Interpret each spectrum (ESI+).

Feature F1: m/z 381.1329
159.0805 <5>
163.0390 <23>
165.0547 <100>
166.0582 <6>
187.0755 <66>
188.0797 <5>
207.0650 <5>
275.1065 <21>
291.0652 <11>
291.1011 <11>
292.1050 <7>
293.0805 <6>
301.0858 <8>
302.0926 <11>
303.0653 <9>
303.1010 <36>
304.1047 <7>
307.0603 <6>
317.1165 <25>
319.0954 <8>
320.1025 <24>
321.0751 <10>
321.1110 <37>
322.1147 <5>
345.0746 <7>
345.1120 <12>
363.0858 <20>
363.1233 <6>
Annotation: Ion formula C22H21O6+; adduct and structure open. Retention 3.9 min.
Assigned peaks: 159.0805 = C11H11O+; 163.0390 = C9H7O3+; 165.0547 = C9H9O3+; 187.0755 = C12H11O2+; 207.0650 = C11H11O4+; 275.1065 = C19H15O2+; 291.0652 = C18H11O4+ (C4H10O2 lost); 291.1011 = C19H15O3+ (C3H6O3 lost); 293.0805 = C18H13O4+ (C4H8O2 lost); 301.0858 = C20H13O3+ (C2H8O3 lost); 303.0653 = C19H11O4+ (C3H10O2 lost); 303.1010 = C20H15O3+ (C2H6O3 lost); 307.0603 = C18H11O5+ (C4H10O lost); 317.1165 = C21H17O3+ (CH2O2 + H2O lost); 321.0751 = C19H13O5+ (C3H8O lost); 345.1120 = C22H17O4+ (2 H2O lost); 363.1233 = C22H19O5+ (H2O lost)

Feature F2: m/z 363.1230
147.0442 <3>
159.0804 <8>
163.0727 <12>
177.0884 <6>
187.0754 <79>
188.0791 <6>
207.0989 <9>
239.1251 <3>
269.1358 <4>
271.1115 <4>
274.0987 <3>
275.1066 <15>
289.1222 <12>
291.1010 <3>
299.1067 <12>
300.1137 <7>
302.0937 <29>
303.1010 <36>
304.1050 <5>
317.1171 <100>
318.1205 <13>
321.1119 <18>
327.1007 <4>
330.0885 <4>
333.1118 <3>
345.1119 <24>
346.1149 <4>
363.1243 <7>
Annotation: Ion formula C22H19O5+; adduct and structure open. Retention 3.9 min.
Assigned peaks: 159.0804 = C11H11O+; 187.0754 = C12H11O2+; 275.1066 = C19H15O2+ (C3H4O3 lost); 289.1222 = C20H17O2+ (C2H2O3 lost); 299.1067 = C21H15O2+ (CH2O2 + H2O lost); 302.0937 = C20H14O3+•; 303.1010 = C20H15O3+ (C2H4O2 lost); 317.1171 = C21H17O3+ (CH2O2 lost); 321.1119 = C20H17O4+ (C2H2O lost); 345.1119 = C22H17O4+ (H2O lost); 363.1243 = C22H19O5+ precursor

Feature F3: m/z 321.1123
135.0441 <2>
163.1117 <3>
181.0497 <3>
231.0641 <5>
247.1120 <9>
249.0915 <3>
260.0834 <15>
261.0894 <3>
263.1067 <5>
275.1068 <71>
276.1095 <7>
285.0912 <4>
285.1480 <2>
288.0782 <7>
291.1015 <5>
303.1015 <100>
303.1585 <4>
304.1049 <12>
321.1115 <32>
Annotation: Ion formula C20H17O4+; adduct and structure open. Possibly an in-source product of F1. Retention 4.0 min.
Assigned peaks: 247.1120 = C18H15O+ (C2H2O3 lost); 260.0834 = C18H12O2+•; 263.1067 = C18H15O2+ (C2H2O2 lost); 275.1068 = C19H15O2+ (CH2O2 lost); 291.1015 = C19H15O3+ (CH2O lost); 303.1015 = C20H15O3+ (H2O lost); 321.1115 = C20H17O4+ precursor

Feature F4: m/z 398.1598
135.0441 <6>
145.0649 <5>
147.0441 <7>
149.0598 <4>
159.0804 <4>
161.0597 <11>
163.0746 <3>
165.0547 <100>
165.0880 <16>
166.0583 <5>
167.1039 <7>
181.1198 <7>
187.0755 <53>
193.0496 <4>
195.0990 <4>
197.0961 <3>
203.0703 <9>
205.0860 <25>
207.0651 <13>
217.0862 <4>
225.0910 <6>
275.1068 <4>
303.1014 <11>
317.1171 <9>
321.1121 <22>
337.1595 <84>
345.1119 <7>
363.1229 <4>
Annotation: Likely formula C22H20O6 ([M+NH4]+, ion C22H24NO6+). Retention 4.0 min.
Assigned peaks: 135.0441 = C8H7O2+; 145.0649 = C10H9O+; 147.0441 = C9H7O2+; 149.0598 = C9H9O2+; 159.0804 = C11H11O+; 161.0597 = C10H9O2+; 165.0547 = C9H9O3+; 187.0755 = C12H11O2+; 193.0496 = C10H9O4+; 203.0703 = C12H11O3+; 205.0860 = C12H13O3+; 207.0651 = C11H11O4+; 225.0910 = C15H13O2+; 275.1068 = C19H15O2+; 303.1014 = C20H15O3+ (C2H9NO3 lost); 317.1171 = C21H17O3+ (CH7NO3 lost); 321.1121 = C20H17O4+ (C2H7NO2 lost); 345.1119 = C22H17O4+ (2 H2O + NH3 lost); 363.1229 = C22H19O5+ (H2O + NH3 lost)

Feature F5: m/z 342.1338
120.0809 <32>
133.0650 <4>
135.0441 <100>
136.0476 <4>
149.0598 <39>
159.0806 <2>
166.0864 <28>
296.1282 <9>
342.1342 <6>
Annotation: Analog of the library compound (O=C(Cc1ccc2c(c1)OCCCO2)NC(Cc1ccccc1)C(=O)O); mass difference -14.0157, -CH2. Formula C19H19NO5, [M+H]+. The scaffold is a hypothesis. Retention 4.0 min.
Assigned peaks: 120.0809 = C8H10N+; 135.0441 = C8H7O2+; 149.0598 = C9H9O2+; 166.0864 = C9H12NO2+; 296.1282 = C18H18NO3+ (CH2O2 lost); 342.1342 = C19H20NO5+ precursor

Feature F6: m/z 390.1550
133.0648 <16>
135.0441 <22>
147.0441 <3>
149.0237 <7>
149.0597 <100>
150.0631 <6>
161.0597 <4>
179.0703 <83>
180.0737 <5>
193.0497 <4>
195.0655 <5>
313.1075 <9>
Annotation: Likely formula C20H20O7 ([M+NH4]+, ion C20H24NO7+). Retention 4.1 min.
Assigned peaks: 133.0648 = C9H9O+; 135.0441 = C8H7O2+; 149.0237 = C8H5O3+; 149.0597 = C9H9O2+; 179.0703 = C10H11O3+; 195.0655 = C10H11O4+; 313.1075 = C18H17O5+ (C2H7NO2 lost)

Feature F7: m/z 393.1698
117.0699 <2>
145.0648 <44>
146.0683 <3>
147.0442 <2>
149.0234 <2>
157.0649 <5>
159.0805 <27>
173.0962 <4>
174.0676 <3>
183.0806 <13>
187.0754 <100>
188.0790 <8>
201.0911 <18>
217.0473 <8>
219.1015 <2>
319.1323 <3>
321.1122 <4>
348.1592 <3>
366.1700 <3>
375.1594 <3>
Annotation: Ion formula probably C24H25O5+. Retention 4.1 min.
Assigned peaks: 145.0648 = C10H9O+; 157.0649 = C11H9O+; 159.0805 = C11H11O+; 183.0806 = C13H11O+; 187.0754 = C12H11O2+; 201.0911 = C13H13O2+

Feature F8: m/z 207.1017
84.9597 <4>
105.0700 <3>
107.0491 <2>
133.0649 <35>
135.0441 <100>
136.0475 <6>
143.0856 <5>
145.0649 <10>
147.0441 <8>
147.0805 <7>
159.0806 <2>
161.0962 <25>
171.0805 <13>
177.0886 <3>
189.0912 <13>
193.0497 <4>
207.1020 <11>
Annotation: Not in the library, but it fragments like 8-hydroxy-3-[(2S)-2-hydroxypropyl]-6-methoxyisochromen-1-one (COc1cc(O)c2c(=O)oc(CC(C)O)cc2c1) offset by -43.9898 = -CO2. That gives C12H14O3 ([M+H]+). The scaffold is a hypothesis. Retention 4.1 min.
Assigned peaks: 105.0700 = C8H9+; 133.0649 = C9H9O+ (C3H6O2 lost); 135.0441 = C8H7O2+ (C4H8O lost); 143.0856 = C11H11+ (CH2O2 + H2O lost); 145.0649 = C10H9O+ (C2H6O2 lost); 147.0441 = C9H7O2+ (C3H8O lost); 147.0805 = C10H11O+ (C2H4O2 lost); 161.0962 = C11H13O+ (CH2O2 lost); 171.0805 = C12H11O+ (2 H2O lost); 189.0912 = C12H13O2+ (H2O lost); 207.1020 = C12H15O3+ precursor

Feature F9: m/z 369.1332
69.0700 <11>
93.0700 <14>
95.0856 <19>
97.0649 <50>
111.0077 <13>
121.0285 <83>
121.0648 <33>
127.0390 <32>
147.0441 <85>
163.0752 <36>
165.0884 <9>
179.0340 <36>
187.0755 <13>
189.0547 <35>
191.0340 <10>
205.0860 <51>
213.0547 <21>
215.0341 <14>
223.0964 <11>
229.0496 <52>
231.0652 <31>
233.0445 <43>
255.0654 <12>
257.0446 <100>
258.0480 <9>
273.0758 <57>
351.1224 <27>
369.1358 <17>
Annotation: Likely formula C21H20O6 ([M+H]+, ion C21H21O6+). Retention 4.1 min.
Assigned peaks: 69.0700 = C5H9+; 93.0700 = C7H9+; 95.0856 = C7H11+; 97.0649 = C6H9O+; 111.0077 = C5H3O3+; 121.0285 = C7H5O2+; 121.0648 = C8H9O+; 127.0390 = C6H7O3+; 147.0441 = C9H7O2+; 163.0752 = C10H11O2+; 179.0340 = C9H7O4+; 187.0755 = C12H11O2+; 189.0547 = C11H9O3+; 191.0340 = C10H7O4+; 205.0860 = C12H13O3+; 213.0547 = C13H9O3+; 215.0341 = C12H7O4+; 223.0964 = C12H15O4+; 229.0496 = C13H9O4+; 231.0652 = C13H11O4+; 233.0445 = C12H9O5+; 255.0654 = C15H11O4+; 257.0446 = C14H9O5+; 273.0758 = C15H13O5+ (C6H8O lost); 351.1224 = C21H19O5+ (H2O lost); 369.1358 = C21H21O6+ precursor

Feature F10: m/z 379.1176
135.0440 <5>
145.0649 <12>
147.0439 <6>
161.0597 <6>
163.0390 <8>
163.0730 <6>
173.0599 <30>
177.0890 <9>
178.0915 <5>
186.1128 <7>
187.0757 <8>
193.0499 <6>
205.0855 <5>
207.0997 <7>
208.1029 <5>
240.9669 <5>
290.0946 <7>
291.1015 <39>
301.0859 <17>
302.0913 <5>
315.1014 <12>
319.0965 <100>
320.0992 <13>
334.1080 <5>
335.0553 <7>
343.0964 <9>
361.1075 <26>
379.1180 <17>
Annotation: Ion formula C22H19O6+; adduct and structure open. Retention 4.1 min.
Assigned peaks: 135.0440 = C8H7O2+; 145.0649 = C10H9O+; 147.0439 = C9H7O2+; 161.0597 = C10H9O2+; 163.0390 = C9H7O3+; 173.0599 = C11H9O2+; 187.0757 = C12H11O2+; 193.0499 = C10H9O4+; 205.0855 = C12H13O3+; 291.1015 = C19H15O3+ (C3H4O3 lost); 301.0859 = C20H13O3+ (C2H6O3 lost); 315.1014 = C21H15O3+ (CH2O2 + H2O lost); 319.0965 = C20H15O4+ (C2H4O2 lost); 335.0553 = C19H11O6+ (C3H8 lost); 343.0964 = C22H15O4+ (2 H2O lost); 361.1075 = C22H17O5+ (H2O lost); 379.1180 = C22H19O6+ precursor

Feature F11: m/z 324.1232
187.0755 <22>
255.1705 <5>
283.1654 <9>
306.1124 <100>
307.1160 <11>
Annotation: Ion formula C19H18NO4+; adduct and structure open. Retention 4.1 min.
Assigned peaks: 187.0755 = C12H11O2+; 306.1124 = C19H16NO3+ (H2O lost)

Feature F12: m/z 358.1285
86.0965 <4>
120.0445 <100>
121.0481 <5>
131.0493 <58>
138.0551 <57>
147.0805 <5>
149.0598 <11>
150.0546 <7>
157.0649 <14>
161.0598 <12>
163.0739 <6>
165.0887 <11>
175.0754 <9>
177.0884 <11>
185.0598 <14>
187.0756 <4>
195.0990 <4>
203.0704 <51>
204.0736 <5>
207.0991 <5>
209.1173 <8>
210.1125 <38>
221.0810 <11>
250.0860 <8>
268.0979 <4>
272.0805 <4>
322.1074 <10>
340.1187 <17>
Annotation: Likely formula C19H19NO6 ([M+H]+, ion C19H20NO6+). Retention 4.3 min.
Assigned peaks: 120.0445 = C7H6NO+; 131.0493 = C9H7O+; 138.0551 = C7H8NO2+; 147.0805 = C10H11O+; 149.0598 = C9H9O2+; 150.0546 = C8H8NO2+; 157.0649 = C11H9O+; 161.0598 = C10H9O2+; 175.0754 = C11H11O2+; 185.0598 = C12H9O2+; 203.0704 = C12H11O3+; 210.1125 = C11H16NO3+; 221.0810 = C12H13O4+; 250.0860 = C16H12NO2+; 322.1074 = C19H16NO4+ (2 H2O lost); 340.1187 = C19H18NO5+ (H2O lost)

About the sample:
Sample origin: Alternaria
Instrument: Q Exactive
Run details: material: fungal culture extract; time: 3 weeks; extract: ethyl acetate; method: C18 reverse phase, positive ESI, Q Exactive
Data set: Chemical and Genetic Fungal Diversity
MassIVE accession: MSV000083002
